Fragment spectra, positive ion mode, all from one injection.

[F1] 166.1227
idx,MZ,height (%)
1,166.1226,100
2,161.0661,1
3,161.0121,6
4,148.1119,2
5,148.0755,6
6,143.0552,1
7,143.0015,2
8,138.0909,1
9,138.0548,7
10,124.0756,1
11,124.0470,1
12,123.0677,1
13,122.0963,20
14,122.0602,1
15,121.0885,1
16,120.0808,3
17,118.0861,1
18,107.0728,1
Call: Ion formula C10H16NO+; adduct and structure open. Observed at 28 s.
Peaks:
  120.0808 = C8H10N+ (loss of C2H6O)
  122.0602 = C7H8NO+ (loss of C3H8)
  122.0963 = C8H12N+ (loss of C2H4O)
  138.0909 = C8H12NO+ (loss of C2H4)
  148.1119 = C10H14N+ (loss of H2O)
  166.1226 = C10H16NO+ (precursor)

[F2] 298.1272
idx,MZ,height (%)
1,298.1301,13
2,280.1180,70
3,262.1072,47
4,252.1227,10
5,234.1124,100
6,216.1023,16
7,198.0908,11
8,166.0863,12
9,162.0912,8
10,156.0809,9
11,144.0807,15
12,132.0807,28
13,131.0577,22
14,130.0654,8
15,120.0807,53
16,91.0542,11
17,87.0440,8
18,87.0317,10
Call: Likely formula C14H19NO6 ([M+H]+, ion C14H20NO6+). Likely class: Carboxylic acids and derivatives. Observed at 33 s.
Peaks:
  87.0440 = C4H7O2+
  91.0542 = C7H7+
  120.0807 = C8H10N+
  130.0654 = C9H8N+
  132.0807 = C9H10N+
  144.0807 = C10H10N+
  156.0809 = C11H10N+
  162.0912 = C10H12NO+
  166.0863 = C9H12NO2+
  198.0908 = C13H12NO+
  216.1023 = C13H14NO2+ (loss of CH6O4)
  234.1124 = C13H16NO3+ (loss of CH2O2 + H2O)
  252.1227 = C13H18NO4+ (loss of CH2O2)
  262.1072 = C14H16NO4+ (loss of 2 H2O)
  280.1180 = C14H18NO5+ (loss of H2O)
  298.1301 = C14H20NO6+ (precursor)
Ranked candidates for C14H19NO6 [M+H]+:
  O=C(O)C(Cc1ccccc1)NCC1(O)OCC(O)C1O (24%)
  O=C(O)C(Cc1ccccc1)NCC(=O)C(O)C(O)CO (19%)
  something else (57%)

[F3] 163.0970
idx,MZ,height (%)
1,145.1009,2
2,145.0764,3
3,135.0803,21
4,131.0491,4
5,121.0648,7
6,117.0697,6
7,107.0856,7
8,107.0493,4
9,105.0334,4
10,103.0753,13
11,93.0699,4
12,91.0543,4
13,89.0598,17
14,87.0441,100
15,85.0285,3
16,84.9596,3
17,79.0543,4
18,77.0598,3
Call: Likely formula C7H14O4 ([M+H]+, ion C7H15O4+). Observed at 35 s.
Peaks:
  79.0543 = C6H7+ (loss of CH8O4)
  87.0441 = C4H7O2+ (loss of C3H8O2)
  89.0598 = C4H9O2+ (loss of C3H6O2)
  103.0753 = C5H11O2+ (loss of C2H4O2)

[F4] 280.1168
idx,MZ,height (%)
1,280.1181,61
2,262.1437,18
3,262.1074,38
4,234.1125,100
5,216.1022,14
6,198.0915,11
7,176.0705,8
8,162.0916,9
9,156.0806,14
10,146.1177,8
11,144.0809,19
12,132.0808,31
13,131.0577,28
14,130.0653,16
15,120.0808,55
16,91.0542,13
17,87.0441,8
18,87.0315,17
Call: Ion formula C14H18NO5+; adduct and structure open. Likely class: Carboxylic acids and derivatives. Observed at 36 s.
Peaks:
  87.0441 = C4H7O2+
  91.0542 = C7H7+
  120.0808 = C8H10N+
  130.0653 = C9H8N+
  132.0808 = C9H10N+
  144.0809 = C10H10N+
  156.0806 = C11H10N+
  162.0916 = C10H12NO+
  176.0705 = C10H10NO2+
  198.0915 = C13H12NO+ (loss of CH6O4)
  216.1022 = C13H14NO2+ (loss of CH2O2 + H2O)
  234.1125 = C13H16NO3+ (loss of CH2O2)
  262.1074 = C14H16NO4+ (loss of H2O)
  280.1181 = C14H18NO5+ (precursor)
Ranked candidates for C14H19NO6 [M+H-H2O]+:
  O=C(O)C(Cc1ccccc1)NCC(=O)C(O)C(O)CO (27%)
  O=C(O)C(Cc1ccccc1)NCC1(O)OCC(O)C1O (11%)
  something else (62%)

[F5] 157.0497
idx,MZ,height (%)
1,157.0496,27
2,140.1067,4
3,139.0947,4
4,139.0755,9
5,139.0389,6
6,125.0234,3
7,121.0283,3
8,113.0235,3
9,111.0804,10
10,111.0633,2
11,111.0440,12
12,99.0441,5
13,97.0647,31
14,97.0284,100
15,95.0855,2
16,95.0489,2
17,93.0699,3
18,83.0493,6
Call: Likely formula C7H8O4 ([M+H]+, ion C7H9O4+). Observed at 37 s.
Peaks:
  83.0493 = C5H7O+ (loss of C2H2O3)
  97.0284 = C5H5O2+ (loss of C2H4O2)
  99.0441 = C5H7O2+ (loss of C2H2O2)
  111.0440 = C6H7O2+ (loss of CH2O2)
  139.0389 = C7H7O3+ (loss of H2O)
  157.0496 = C7H9O4+ (precursor)

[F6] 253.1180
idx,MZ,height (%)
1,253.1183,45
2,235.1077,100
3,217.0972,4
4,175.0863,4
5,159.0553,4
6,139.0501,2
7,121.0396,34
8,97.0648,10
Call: Likely formula C12H16N2O4 ([M+H]+, ion C12H17N2O4+). Observed at 40 s.
Peaks:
  97.0648 = C6H9O+
  121.0396 = C6H5N2O+
  235.1077 = C12H15N2O3+ (loss of H2O)
  253.1183 = C12H17N2O4+ (precursor)

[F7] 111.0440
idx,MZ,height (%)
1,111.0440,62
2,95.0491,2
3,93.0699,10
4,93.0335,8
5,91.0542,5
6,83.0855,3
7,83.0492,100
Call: Ion formula C6H7O2+; adduct and structure open. Observed at 48 s.
Peaks:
  83.0492 = C5H7O+ (loss of CO)
  93.0335 = C6H5O+ (loss of H2O)
  111.0440 = C6H7O2+ (precursor)

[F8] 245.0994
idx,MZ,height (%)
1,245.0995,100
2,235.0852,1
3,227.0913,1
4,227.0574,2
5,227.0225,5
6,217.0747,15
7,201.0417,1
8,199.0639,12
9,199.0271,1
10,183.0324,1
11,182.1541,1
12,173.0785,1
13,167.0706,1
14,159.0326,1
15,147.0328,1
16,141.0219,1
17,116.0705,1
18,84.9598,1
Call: Not annotated. Observed at 49 s.

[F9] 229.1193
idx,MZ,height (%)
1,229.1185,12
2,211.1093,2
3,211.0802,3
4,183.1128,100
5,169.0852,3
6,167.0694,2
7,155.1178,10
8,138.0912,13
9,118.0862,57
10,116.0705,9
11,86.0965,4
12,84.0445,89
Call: Tentative: Pyroglutamylvaline (C10H16N2O4, [M+H]+), C(C)(C)C(NC(=O)C1CCC(=O)N1)C(=O)O, or a close isomer. Compound class: Organic acids and derivatives > Carboxylic acids and derivatives. Observed at 52 s.
Peaks:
  84.0445 = C4H6NO+
  86.0965 = C5H12N+
  116.0705 = C5H10NO2+
  118.0862 = C5H12NO2+
  138.0912 = C8H12NO+ (loss of C2H5NO3)
  155.1178 = C8H15N2O+ (loss of C2H2O3)
  183.1128 = C9H15N2O2+ (loss of CH2O2)
  229.1185 = C10H17N2O4+ (precursor)

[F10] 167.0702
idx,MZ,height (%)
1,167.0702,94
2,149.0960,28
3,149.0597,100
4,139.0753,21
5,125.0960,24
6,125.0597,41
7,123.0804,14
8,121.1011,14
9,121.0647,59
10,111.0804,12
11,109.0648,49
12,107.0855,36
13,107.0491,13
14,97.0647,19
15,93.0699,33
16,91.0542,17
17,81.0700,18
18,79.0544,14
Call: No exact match. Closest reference: 3,4-dihydroxyphenylglycol, OCC(O)c1ccc(O)c(O)c1 ([M+H-H2O]+ 153.0546), shifted by +14.0157 (+CH2). That gives C9H11O3+. Treat the relationship as a lead only. Observed at 57 s.
Peaks:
  79.0544 = C6H7+ (loss of C3H4O3)
  81.0700 = C6H9+ (loss of C3H2O3)
  93.0699 = C7H9+ (loss of C2H2O3)
  97.0647 = C6H9O+ (loss of C3H2O2)
  107.0491 = C7H7O+ (loss of C2H4O2)
  109.0648 = C7H9O+ (loss of C2H2O2)
  111.0804 = C7H11O+ (loss of C2O2)
  121.0647 = C8H9O+ (loss of CH2O2)
  125.0597 = C7H9O2+ (loss of C2H2O)
  139.0753 = C8H11O2+ (loss of CO)
  149.0597 = C9H9O2+ (loss of H2O)
  167.0702 = C9H11O3+ (precursor)

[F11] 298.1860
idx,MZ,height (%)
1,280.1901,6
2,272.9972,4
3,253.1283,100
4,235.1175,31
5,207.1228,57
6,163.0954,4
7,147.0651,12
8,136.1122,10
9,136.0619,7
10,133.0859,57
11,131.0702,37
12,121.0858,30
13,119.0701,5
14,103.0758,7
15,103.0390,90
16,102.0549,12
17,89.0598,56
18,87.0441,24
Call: Likely formula C12H24O7 ([M+NH4]+, ion C12H28NO7+). Likely class: Carboxylic acids and derivatives. Observed at 60 s.
Peaks:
  87.0441 = C4H7O2+
  89.0598 = C4H9O2+
  103.0390 = C4H7O3+
  103.0758 = C5H11O2+
  119.0701 = C5H11O3+
  131.0702 = C6H11O3+
  133.0859 = C6H13O3+
  147.0651 = C6H11O4+
  207.1228 = C9H19O5+ (loss of C3H9NO2)
  235.1175 = C10H19O6+ (loss of C2H9NO)
  253.1283 = C10H21O7+ (loss of C2H7N)
Ranked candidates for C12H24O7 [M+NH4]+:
  CCOC(=O)COCCOCCOCCOCCO (48%)
  something else (52%)

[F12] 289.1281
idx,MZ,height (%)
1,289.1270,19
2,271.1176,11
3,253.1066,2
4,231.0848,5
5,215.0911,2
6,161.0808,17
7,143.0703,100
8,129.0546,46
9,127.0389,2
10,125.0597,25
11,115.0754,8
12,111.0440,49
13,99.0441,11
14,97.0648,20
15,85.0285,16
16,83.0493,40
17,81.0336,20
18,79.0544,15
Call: Ion formula C13H21O7+; adduct and structure open. Observed at 66 s.
Peaks:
  79.0544 = C6H7+
  81.0336 = C5H5O+
  83.0493 = C5H7O+
  85.0285 = C4H5O2+
  97.0648 = C6H9O+
  99.0441 = C5H7O2+
  111.0440 = C6H7O2+
  115.0754 = C6H11O2+
  125.0597 = C7H9O2+
  129.0546 = C6H9O3+
  143.0703 = C7H11O3+
  161.0808 = C7H13O4+
  271.1176 = C13H19O6+ (loss of H2O)
  289.1270 = C13H21O7+ (precursor)

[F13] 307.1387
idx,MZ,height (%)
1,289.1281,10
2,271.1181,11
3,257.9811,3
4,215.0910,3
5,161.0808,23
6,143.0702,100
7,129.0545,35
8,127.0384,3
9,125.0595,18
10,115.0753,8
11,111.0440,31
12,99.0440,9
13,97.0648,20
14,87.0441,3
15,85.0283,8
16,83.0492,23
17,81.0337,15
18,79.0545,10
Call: Ion formula C13H23O8+; adduct and structure open. Another ion of the same compound would help confirm this. Observed at 67 s.
Peaks:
  79.0545 = C6H7+
  81.0337 = C5H5O+
  83.0492 = C5H7O+
  85.0283 = C4H5O2+
  97.0648 = C6H9O+
  99.0440 = C5H7O2+
  111.0440 = C6H7O2+
  115.0753 = C6H11O2+
  125.0595 = C7H9O2+
  129.0545 = C6H9O3+
  143.0702 = C7H11O3+
  161.0808 = C7H13O4+
  271.1181 = C13H19O6+ (loss of 2 H2O)
  289.1281 = C13H21O7+ (loss of H2O)

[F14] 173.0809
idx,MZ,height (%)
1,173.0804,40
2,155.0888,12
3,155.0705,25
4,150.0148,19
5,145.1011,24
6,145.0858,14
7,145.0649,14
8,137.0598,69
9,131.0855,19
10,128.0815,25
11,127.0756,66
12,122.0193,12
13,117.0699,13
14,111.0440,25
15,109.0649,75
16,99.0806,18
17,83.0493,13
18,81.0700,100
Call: Ion formula C8H13O4+; adduct and structure open. Observed at 70 s.
Peaks:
  81.0700 = C6H9+ (loss of C2H4O4)
  83.0493 = C5H7O+ (loss of C3H6O3)
  99.0806 = C6H11O+ (loss of C2H2O3)
  109.0649 = C7H9O+ (loss of CH2O2 + H2O)
  111.0440 = C6H7O2+ (loss of C2H6O2)
  127.0756 = C7H11O2+ (loss of CH2O2)
  137.0598 = C8H9O2+ (loss of 2 H2O)
  145.0858 = C7H13O3+ (loss of CO)
  155.0705 = C8H11O3+ (loss of H2O)
  173.0804 = C8H13O4+ (precursor)

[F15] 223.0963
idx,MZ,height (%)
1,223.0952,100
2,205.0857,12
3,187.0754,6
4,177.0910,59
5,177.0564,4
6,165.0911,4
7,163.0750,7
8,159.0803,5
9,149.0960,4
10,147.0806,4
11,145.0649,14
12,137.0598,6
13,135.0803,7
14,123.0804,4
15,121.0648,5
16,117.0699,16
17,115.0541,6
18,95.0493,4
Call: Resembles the [M+H]+ spectrum of 7,8-dihydroxy-3,5,7-trimethyl-8,8a-dihydro-1H-isochromen-6(7H)-one (CC1=CC2=C(C)C(=O)C(C)(O)C(O)C2CO1, m/z 225.1121); the precursor differs by -H2. Likely C12H14O4, observed as [M+H]+. The scaffold is a hypothesis. Observed at 80 s.
Peaks:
  95.0493 = C6H7O+
  115.0541 = C9H7+
  117.0699 = C9H9+
  121.0648 = C8H9O+
  145.0649 = C10H9O+ (loss of C2H6O3)
  147.0806 = C10H11O+ (loss of C2H4O3)
  149.0960 = C10H13O+ (loss of C2H2O3)
  159.0803 = C11H11O+ (loss of CH2O2 + H2O)
  163.0750 = C10H11O2+ (loss of C2H4O2)
  165.0911 = C10H13O2+ (loss of C2H2O2)
  177.0910 = C11H13O2+ (loss of CH2O2)
  187.0754 = C12H11O2+ (loss of 2 H2O)
  205.0857 = C12H13O3+ (loss of H2O)
  223.0952 = C12H15O4+ (precursor)

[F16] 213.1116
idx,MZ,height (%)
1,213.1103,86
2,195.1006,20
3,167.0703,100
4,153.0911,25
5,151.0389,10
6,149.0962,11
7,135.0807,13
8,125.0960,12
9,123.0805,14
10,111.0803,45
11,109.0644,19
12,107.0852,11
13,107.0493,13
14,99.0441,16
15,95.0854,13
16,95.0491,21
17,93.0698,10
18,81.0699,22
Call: Not annotated. Observed at 89 s.

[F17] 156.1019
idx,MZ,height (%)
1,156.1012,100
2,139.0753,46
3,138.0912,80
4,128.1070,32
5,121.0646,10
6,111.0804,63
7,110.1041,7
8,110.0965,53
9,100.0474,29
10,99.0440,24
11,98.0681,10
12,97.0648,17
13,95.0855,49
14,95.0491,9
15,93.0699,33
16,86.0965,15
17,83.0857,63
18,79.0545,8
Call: Ion formula C8H14NO2+; adduct and structure open. Observed at 92 s.
Peaks:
  79.0545 = C6H7+ (loss of C2H7NO2)
  83.0857 = C6H11+ (loss of C2H3NO2)
  86.0965 = C5H12N+ (loss of C3H2O2)
  93.0699 = C7H9+ (loss of CH5NO2)
  95.0491 = C6H7O+ (loss of C2H7NO)
  95.0855 = C7H11+ (loss of CH3NO2)
  97.0648 = C6H9O+ (loss of C2H5NO)
  99.0440 = C5H7O2+ (loss of C3H7N)
  110.0965 = C7H12N+ (loss of CH2O2)
  111.0804 = C7H11O+ (loss of CH3NO)
  121.0646 = C8H9O+ (loss of H2O + NH3)
  128.1070 = C7H14NO+ (loss of CO)
  138.0912 = C8H12NO+ (loss of H2O)
  139.0753 = C8H11O2+ (loss of NH3)
  156.1012 = C8H14NO2+ (precursor)

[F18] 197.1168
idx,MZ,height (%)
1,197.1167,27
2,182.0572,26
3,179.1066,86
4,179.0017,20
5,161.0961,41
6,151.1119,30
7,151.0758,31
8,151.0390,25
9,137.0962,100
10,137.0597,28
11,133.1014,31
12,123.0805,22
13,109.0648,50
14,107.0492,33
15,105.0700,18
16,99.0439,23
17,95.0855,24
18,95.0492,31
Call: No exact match. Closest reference: 3-hydroxy-4-decenoic acid, CCCCCC=CC(O)CC(=O)O ([M+H-H2O]+ 169.1223), shifted by +27.9949 (+CO). That gives C11H17O3+. The link is tentative. Observed at 101 s.
Peaks:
  95.0492 = C6H7O+
  95.0855 = C7H11+
  99.0439 = C5H7O2+ (loss of C6H10O)
  105.0700 = C8H9+ (loss of C3H8O3)
  107.0492 = C7H7O+ (loss of C4H10O2)
  109.0648 = C7H9O+ (loss of C4H8O2)
  133.1014 = C10H13+ (loss of CH2O2 + H2O)
  137.0597 = C8H9O2+ (loss of C3H8O)
  137.0962 = C9H13O+ (loss of C2H4O2)
  151.0758 = C9H11O2+ (loss of C2H6O)
  151.1119 = C10H15O+ (loss of CH2O2)
  161.0961 = C11H13O+ (loss of 2 H2O)
  179.1066 = C11H15O2+ (loss of H2O)
  197.1167 = C11H17O3+ (precursor)

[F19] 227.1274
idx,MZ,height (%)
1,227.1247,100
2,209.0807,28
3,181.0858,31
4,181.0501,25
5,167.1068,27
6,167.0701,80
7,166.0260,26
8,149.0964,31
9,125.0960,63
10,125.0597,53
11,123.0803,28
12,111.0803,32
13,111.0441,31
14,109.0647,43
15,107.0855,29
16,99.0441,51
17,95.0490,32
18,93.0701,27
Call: Unassigned. Observed at 102 s.

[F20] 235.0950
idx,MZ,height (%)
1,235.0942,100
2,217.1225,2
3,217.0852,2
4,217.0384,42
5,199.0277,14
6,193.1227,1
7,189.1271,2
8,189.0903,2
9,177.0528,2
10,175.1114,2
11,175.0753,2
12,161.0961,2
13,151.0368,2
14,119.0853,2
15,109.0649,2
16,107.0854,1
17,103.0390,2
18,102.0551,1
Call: Not annotated. Observed at 109 s.

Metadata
Study organism: Homo sapiens
Instrument: Q Exactive
Setting: house
Material: surface swab
Extract: ethanol
Project: Homechem LCMS data
Repository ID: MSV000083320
